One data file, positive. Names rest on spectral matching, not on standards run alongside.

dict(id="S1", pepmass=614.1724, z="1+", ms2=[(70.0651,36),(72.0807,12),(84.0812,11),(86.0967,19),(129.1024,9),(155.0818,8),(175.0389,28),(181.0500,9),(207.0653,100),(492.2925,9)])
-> Fragments: 207.0653 C11H11O4+, 175.0389 C10H7O3+. The ion is C26H32NO16+. (p = 0.94). Observed at 528 s. CE 30.

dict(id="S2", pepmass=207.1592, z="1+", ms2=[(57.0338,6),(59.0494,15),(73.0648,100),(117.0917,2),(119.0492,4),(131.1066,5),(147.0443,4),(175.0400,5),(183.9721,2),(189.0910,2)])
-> Main product ions: 73.0648 C4H9O+, 59.0494 C3H7O+, 57.0338 C3H5O+. C10H23O4+; most likely C10H22O4 as [M+H]+. No structure assigned. (p = 0.98). Observed at 529 s. CE 30.
Ranked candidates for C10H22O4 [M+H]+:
  44% COCC(C)OCC(C)OCC(C)O
  4% 2-[2-(2-methoxypropoxy)propoxy]propan-1-ol, COC(C)COC(C)COC(C)CO
  52% something else

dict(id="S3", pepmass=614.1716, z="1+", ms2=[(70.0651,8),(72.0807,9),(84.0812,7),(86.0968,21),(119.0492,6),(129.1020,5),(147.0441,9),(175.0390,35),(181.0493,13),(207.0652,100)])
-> Fragment formulas: 207.0652 C11H11O4+, 181.0493 C9H9O4+, 175.0390 C10H7O3+, 147.0441 C9H7O2+. The ion is C26H32NO16+. (p = 0.94). Observed at 534 s. CE 30.

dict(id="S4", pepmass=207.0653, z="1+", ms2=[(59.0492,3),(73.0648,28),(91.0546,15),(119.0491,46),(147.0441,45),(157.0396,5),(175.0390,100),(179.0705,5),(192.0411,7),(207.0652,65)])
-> Assigned ions: 175.0390 C10H7O3+, 147.0441 C9H7O2+, 119.0491 C8H7O+. The ion is C11H11O4+. (p = 1.00). Observed at 534 s. CE 30.

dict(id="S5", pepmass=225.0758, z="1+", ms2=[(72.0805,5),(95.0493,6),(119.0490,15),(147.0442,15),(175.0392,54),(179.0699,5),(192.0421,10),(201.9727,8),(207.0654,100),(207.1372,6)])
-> Assigned ions: 207.0654 C11H11O4+, 175.0392 C10H7O3+. C11H12O5, seen as [M+H]+. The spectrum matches Sinapic acid, COc1cc(C=CC(=O)O)cc(OC)c1O (MSI level 2). Observed at 535 s. CE 30.

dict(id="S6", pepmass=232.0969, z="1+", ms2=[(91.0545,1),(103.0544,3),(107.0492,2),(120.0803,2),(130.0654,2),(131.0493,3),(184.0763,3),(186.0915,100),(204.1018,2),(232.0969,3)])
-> The ion is C13H14NO3+. (p = 0.99). Observed at 535 s. CE 30.
Ranked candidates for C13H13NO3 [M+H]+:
  8% 2-(furan-2-ylamino)-3-phenylpropanoic acid, O=C(O)C(Cc1ccccc1)Nc1ccco1
  4% O=C(O)C(Cc1ccccc1)N1CC=CC1=O (in silico)
  88% something else

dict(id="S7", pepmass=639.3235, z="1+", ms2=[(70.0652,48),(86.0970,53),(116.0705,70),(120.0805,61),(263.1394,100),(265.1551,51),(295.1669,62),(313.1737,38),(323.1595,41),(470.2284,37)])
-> Main product ions: 263.1394 C14H19N2O3+, 116.0705 C5H10NO2+. C30H47N4O11+; most likely C30H46N4O11 as [M+H]+. No structure assigned. (p = 0.92). Observed at 536 s. CE 30.
Ranked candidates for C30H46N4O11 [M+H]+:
  22% CCC(C)C(NC(=O)C(NCC(=O)C(O)C(O)C(O)CO)C(C)O)C(=O)NC(Cc1ccccc1)C(=O)N1CCCC1C(=O)O (in silico)
  78% something else

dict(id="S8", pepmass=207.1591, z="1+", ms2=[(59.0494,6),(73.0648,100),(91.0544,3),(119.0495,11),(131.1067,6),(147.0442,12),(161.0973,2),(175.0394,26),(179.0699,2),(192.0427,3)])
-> Fragments: 73.0648 C4H9O+, 59.0494 C3H7O+. C10H23O4+; most likely C10H22O4 as [M+H]+. No structure assigned. (p = 0.97). Observed at 538 s. CE 30.
Ranked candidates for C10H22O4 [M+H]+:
  22% COCC(C)OCC(C)OCC(C)O
  7% 2-[2-(2-methoxypropoxy)propoxy]propan-1-ol, COC(C)COC(C)COC(C)CO
  5% 3-[3-(3-methoxypropoxy)propoxy]propan-1-ol, COCCCOCCCOCCCO
  66% something else

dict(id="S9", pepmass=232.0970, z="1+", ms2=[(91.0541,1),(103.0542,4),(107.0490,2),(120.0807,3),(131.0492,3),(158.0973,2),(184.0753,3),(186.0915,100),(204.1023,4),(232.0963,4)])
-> Fragment formulas: 204.1023 C12H14NO2+, 186.0915 C12H12NO+. The ion is C13H14NO3+. Class: Carboxylic acids and derivatives. (p = 0.99). Observed at 541 s. CE 30.
Ranked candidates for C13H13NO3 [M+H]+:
  8% 2-(furan-2-ylamino)-3-phenylpropanoic acid, O=C(O)C(Cc1ccccc1)Nc1ccco1
  4% O=C(O)C(Cc1ccccc1)N1CC=CC1=O (in silico)
  88% something else

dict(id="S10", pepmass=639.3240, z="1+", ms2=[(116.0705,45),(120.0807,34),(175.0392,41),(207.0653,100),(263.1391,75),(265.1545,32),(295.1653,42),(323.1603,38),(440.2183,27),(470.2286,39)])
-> Fragments: 323.1603 C16H23N2O5+, 295.1653 C15H23N2O4+, 263.1391 C14H19N2O3+, 207.0653 C11H11O4+, 175.0392 C10H7O3+, 116.0705 C5H10NO2+. C30H47N4O11+; most likely C30H46N4O11 as [M+H]+. No structure assigned. Class: Carboxylic acids and derivatives. (p = 0.91). Observed at 541 s. CE 30.
Ranked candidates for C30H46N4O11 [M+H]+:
  21% CC(C)CC(NC(=O)C(NCC(=O)C(O)C(O)C(O)CO)C(C)O)C(=O)NC(Cc1ccccc1)C(=O)N1CCCC1C(=O)O (in silico)
  79% something else

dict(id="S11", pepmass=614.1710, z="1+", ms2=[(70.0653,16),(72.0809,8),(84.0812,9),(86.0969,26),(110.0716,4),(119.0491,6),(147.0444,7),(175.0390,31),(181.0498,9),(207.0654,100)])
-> Main product ions: 207.0654 C11H11O4+, 175.0390 C10H7O3+. The ion is C26H32NO16+. (p = 0.94). Observed at 542 s. CE 30.

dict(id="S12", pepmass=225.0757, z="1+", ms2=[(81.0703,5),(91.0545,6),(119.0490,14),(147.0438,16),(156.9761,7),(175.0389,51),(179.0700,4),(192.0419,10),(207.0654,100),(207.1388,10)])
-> Fragments: 207.0654 C11H11O4+, 175.0389 C10H7O3+, 147.0438 C9H7O2+, 119.0490 C8H7O+. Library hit: Sinapic acid; C11H12O5; [M+H]+; COc1cc(C=CC(=O)O)cc(OC)c1O. Observed at 542 s. CE 30.

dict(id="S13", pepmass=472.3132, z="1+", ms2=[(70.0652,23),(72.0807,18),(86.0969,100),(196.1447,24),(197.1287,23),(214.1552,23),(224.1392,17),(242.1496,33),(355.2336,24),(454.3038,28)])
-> Main product ions: 454.3038 C22H40N5O5+, 242.1496 C11H20N3O3+, 86.0969 C5H12N+. C22H42N5O6+; most likely C22H41N5O6 as [M+H]+. No structure assigned. (p = 0.99). Observed at 543 s. CE 30.

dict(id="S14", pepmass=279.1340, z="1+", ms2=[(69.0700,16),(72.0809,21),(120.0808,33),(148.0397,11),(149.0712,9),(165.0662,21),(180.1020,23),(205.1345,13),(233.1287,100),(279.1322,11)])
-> Fragment formulas: 233.1287 C13H17N2O2+, 180.1020 C10H14NO2+, 165.0662 C8H9N2O2+, 120.0808 C8H10N+, 72.0809 C4H10N+, 69.0700 C5H9+. The ion is C14H19N2O4+. Class: Carboxylic acids and derivatives. (p = 0.99). Observed at 544 s. CE 30.

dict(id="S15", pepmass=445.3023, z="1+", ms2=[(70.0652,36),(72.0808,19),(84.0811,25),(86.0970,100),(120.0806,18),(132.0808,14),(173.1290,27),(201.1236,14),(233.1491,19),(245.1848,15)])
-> C21H41N4O6+; most likely C21H40N4O6 as [M+H]+. No structure assigned. (p = 0.94). Observed at 545 s. CE 30.

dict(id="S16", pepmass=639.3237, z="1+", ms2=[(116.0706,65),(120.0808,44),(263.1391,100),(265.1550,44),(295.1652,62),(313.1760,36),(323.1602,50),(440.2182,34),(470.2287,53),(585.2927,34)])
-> Fragments: 323.1602 C16H23N2O5+, 295.1652 C15H23N2O4+, 265.1550 C14H21N2O3+, 263.1391 C14H19N2O3+, 120.0808 C8H10N+, 116.0706 C5H10NO2+. C30H47N4O11+; most likely C30H46N4O11 as [M+H]+. No structure assigned. (p = 0.94). Observed at 546 s. CE 30.
Ranked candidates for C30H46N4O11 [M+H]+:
  18% CC(C)CC(NC(=O)C(NCC(=O)C(O)C(O)C(O)CO)C(C)O)C(=O)NC(Cc1ccccc1)C(=O)N1CCCC1C(=O)O (in silico)
  82% something else

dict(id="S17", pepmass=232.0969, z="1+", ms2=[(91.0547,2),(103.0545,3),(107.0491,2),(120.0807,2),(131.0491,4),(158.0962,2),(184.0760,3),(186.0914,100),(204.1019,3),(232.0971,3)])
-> The ion is C13H14NO3+. Class: Carboxylic acids and derivatives. (p = 0.99). Observed at 546 s. CE 30.
Ranked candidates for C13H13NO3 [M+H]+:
  8% 2-(furan-2-ylamino)-3-phenylpropanoic acid, O=C(O)C(Cc1ccccc1)Nc1ccco1
  4% O=C(O)C(Cc1ccccc1)N1CC=CC1=O (in silico)
  88% something else

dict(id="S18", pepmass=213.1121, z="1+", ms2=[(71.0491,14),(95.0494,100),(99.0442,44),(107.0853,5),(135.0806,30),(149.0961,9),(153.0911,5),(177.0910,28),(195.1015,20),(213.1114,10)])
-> Main product ions: 135.0806 C9H11O+, 99.0442 C5H7O2+, 95.0494 C6H7O+. The ion is C11H17O4+. (p = 1.00). Observed at 548 s. CE 30.

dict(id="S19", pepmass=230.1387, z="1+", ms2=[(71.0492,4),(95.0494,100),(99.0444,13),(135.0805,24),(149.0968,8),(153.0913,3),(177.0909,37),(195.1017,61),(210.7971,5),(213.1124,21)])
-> Fragments: 195.1017 C11H15O3+, 177.0909 C11H13O2+, 95.0494 C6H7O+. The ion is C11H20NO4+. (p = 1.00). Observed at 548 s. CE 30.

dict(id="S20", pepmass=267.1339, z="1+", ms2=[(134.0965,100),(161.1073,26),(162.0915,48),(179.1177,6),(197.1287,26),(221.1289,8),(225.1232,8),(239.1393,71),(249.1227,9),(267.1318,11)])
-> Fragments: 239.1393 C12H19N2O3+, 197.1287 C10H17N2O2+, 162.0915 C10H12NO+, 134.0965 C9H12N+. C13H19N2O4+; most likely C13H18N2O4 as [M+H]+. No structure assigned. (p = 0.90). Observed at 550 s. CE 30.
Ranked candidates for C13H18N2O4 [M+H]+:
  19% CC(=O)NC(CCCCn1cccc1C=O)C(=O)O (in silico)
  81% something else

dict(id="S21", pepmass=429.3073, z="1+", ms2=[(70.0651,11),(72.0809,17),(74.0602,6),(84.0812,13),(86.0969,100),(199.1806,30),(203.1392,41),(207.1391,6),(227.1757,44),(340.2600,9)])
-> Main product ions: 227.1757 C12H23N2O2+, 203.1392 C9H19N2O3+, 199.1806 C11H23N2O+, 86.0969 C5H12N+. C21H41N4O5+; most likely C21H40N4O5 as [M+H]+. No structure assigned. (p = 0.95). Observed at 551 s. CE 30.

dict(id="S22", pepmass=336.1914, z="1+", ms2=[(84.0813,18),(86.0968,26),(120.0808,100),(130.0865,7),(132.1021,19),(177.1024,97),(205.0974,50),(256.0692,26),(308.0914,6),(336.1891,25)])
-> Assigned ions: 205.0974 C11H13N2O2+, 177.1024 C10H13N2O+, 120.0808 C8H10N+. C17H26N3O4+; most likely C17H25N3O4 as [M+H]+. No structure assigned. (p = 0.96). Observed at 552 s. CE 30.
Ranked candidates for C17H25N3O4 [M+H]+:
  20% Gly-Phe-Leu, CC(C)CC(NC(=O)C(Cc1ccccc1)NC(=O)CN)C(=O)O
  6% Gly-Phe-Ile, CCC(C)C(NC(=O)C(Cc1ccccc1)NC(=O)CN)C(=O)O
  3% Phe-Gly-Leu, CC(C)CC(NC(=O)CNC(=O)C(N)Cc1ccccc1)C(=O)O
  71% something else

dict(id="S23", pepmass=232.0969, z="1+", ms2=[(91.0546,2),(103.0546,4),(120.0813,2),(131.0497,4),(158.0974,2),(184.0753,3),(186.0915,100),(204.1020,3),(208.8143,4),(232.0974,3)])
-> Peaks explained: 186.0915 C12H12NO+, 103.0546 C8H7+. The ion is C13H14NO3+. (p = 0.99). Observed at 552 s. CE 30.
Ranked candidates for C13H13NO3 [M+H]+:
  8% 2-(furan-2-ylamino)-3-phenylpropanoic acid, O=C(O)C(Cc1ccccc1)Nc1ccco1
  4% O=C(O)C(Cc1ccccc1)N1CC=CC1=O (in silico)
  88% something else

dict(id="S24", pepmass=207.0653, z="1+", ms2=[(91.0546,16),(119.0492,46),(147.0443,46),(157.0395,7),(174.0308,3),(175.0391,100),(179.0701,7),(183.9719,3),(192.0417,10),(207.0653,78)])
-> Assigned ions: 175.0391 C10H7O3+, 147.0443 C9H7O2+. The ion is C11H11O4+. Class: Cinnamic acids and derivatives. (p = 1.00). Observed at 552 s. CE 30.

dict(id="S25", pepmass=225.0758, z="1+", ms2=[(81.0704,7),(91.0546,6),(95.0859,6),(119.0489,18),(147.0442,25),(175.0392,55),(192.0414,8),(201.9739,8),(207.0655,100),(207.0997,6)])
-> Losses: H2O (water) to 207.0655. Characteristic ions: 147.0442 coumaroyl acylium, 91.0546 benzyl/tropylium. C11H12O5, seen as [M+H]+. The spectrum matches Sinapic acid, COc1cc(C=CC(=O)O)cc(OC)c1O (MSI level 2). Observed at 552 s. CE 30.

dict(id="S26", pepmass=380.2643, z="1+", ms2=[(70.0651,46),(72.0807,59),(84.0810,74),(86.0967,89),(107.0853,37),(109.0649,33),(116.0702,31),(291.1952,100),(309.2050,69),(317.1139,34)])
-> Assigned ions: 291.1952 C18H27O3+, 109.0649 C7H9O+, 107.0853 C8H11+. Tentative composition C18H38NO7+. (p = 0.67). Observed at 554 s. CE 30.

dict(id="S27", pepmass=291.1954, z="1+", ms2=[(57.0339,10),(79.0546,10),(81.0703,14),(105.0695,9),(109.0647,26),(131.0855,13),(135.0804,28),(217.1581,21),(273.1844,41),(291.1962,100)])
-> Peaks explained: 273.1844 C18H25O2+, 135.0804 C9H11O+, 109.0647 C7H9O+. The ion is C18H27O3+. (p = 0.98). Observed at 555 s. CE 30.

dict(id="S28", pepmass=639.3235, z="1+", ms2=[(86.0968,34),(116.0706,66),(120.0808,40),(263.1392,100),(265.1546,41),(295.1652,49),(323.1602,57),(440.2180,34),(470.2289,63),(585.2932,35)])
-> Fragment formulas: 323.1602 C16H23N2O5+, 263.1392 C14H19N2O3+, 116.0706 C5H10NO2+. C30H47N4O11+; most likely C30H46N4O11 as [M+H]+. No structure assigned. (p = 0.92). Observed at 555 s. CE 30.
Ranked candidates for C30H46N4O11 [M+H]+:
  22% CCC(C)C(NC(=O)C(NCC(=O)C(O)C(O)C(O)CO)C(C)O)C(=O)NC(Cc1ccccc1)C(=O)N1CCCC1C(=O)O (in silico)
  78% something else

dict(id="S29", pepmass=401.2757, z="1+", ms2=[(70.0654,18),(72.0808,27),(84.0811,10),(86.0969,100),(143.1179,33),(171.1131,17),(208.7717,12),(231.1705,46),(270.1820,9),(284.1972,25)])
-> Main product ions: 231.1705 C11H23N2O3+, 143.1179 C7H15N2O+, 86.0969 C5H12N+. C19H37N4O5+; most likely C19H36N4O5 as [M+H]+. No structure assigned. (p = 0.98). Observed at 557 s. CE 30.

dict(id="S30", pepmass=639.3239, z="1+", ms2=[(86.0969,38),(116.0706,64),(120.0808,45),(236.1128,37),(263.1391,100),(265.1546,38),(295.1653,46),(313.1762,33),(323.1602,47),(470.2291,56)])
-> Fragment formulas: 323.1602 C16H23N2O5+, 263.1391 C14H19N2O3+, 116.0706 C5H10NO2+. C30H47N4O11+; most likely C30H46N4O11 as [M+H]+. No structure assigned. (p = 0.92). Observed at 559 s. CE 30.
Ranked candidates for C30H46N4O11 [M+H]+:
  22% CCC(C)C(NC(=O)C(NCC(=O)C(O)C(O)C(O)CO)C(C)O)C(=O)NC(Cc1ccccc1)C(=O)N1CCCC1C(=O)O (in silico)
  78% something else

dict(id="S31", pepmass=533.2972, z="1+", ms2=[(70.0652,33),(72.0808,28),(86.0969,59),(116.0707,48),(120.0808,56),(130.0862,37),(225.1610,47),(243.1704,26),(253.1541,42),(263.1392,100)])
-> Assigned ions: 263.1392 C14H19N2O3+, 253.1541 C13H21N2O3+, 130.0862 C6H12NO2+, 120.0808 C8H10N+, 116.0707 C5H10NO2+, 86.0969 C5H12N+. C27H41N4O7+; most likely C27H40N4O7 as [M+H]+. No structure assigned. (p = 0.95). Observed at 562 s. CE 30.

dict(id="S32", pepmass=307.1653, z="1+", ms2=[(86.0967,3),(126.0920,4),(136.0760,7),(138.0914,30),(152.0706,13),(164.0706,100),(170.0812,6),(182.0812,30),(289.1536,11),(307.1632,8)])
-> Assigned ions: 182.0812 C9H12NO3+, 164.0706 C9H10NO2+, 152.0706 C8H10NO2+, 138.0914 C8H12NO+. The ion is C16H23N2O4+. (p = 0.99). Observed at 565 s. CE 30.

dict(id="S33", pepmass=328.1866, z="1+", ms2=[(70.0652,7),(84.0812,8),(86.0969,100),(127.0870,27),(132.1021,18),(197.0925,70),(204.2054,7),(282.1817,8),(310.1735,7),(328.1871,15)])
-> Peaks explained: 197.0925 C9H13N2O3+, 86.0969 C5H12N+. C15H26N3O5+; most likely C15H25N3O5 as [M+H]+. No structure assigned. (p = 0.96). Observed at 565 s. CE 30.
Ranked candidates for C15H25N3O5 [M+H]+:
  13% CC(C)CC(NC(=O)CC1N=C(O)C(C(C)C)N=C1O)C(=O)O (in silico)
  87% something else

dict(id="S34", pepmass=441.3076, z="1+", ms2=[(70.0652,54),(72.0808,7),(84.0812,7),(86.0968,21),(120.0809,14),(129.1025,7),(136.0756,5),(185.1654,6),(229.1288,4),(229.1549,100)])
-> Assigned ions: 229.1549 C11H21N2O3+, 70.0652 C4H8N+. C22H41N4O5+; most likely C22H40N4O5 as [M+H]+. No structure assigned. (p = 0.99). Observed at 567 s. CE 30.

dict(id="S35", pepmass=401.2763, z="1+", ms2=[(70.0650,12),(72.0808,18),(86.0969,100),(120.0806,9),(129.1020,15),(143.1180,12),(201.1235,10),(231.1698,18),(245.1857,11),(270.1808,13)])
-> Fragments: 86.0969 C5H12N+, 72.0808 C4H10N+. C19H37N4O5+; most likely C19H36N4O5 as [M+H]+. No structure assigned. (p = 0.96). Observed at 567 s. CE 30.

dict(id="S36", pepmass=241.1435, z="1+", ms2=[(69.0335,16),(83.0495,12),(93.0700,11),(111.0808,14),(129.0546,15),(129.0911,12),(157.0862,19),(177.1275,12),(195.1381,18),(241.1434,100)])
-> Fragments: 195.1381 C12H19O2+, 157.0862 C8H13O3+, 129.0546 C6H9O3+, 69.0335 C4H5O+. C13H21O4+; most likely C13H20O4 as [M+H]+. No structure assigned. (p = 0.88). Observed at 571 s. CE 30.

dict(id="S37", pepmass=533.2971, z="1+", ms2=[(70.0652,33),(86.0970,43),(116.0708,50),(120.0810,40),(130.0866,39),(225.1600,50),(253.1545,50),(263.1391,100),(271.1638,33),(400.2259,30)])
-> C27H41N4O7+; most likely C27H40N4O7 as [M+H]+. No structure assigned. (p = 0.94). Observed at 573 s. CE 30.

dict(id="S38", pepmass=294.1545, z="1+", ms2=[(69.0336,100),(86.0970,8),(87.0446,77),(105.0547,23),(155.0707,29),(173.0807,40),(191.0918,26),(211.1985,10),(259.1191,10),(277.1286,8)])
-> Main product ions: 87.0446 C4H7O2+, 69.0336 C4H5O+. The ion is C12H24NO7+. (p = 1.00). Observed at 574 s. CE 30.

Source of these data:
Instrument: Thermo Q Exactive Orbitrap
Preparation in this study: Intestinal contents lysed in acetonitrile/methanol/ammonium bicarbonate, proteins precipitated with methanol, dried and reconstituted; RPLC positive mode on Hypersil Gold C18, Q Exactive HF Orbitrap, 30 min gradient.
Run type: pooled QC
Sample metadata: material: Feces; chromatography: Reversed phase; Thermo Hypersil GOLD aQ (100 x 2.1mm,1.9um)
Title: An anaerobic pathogen operates oxidative metabolism to colonize the inflamed intestine
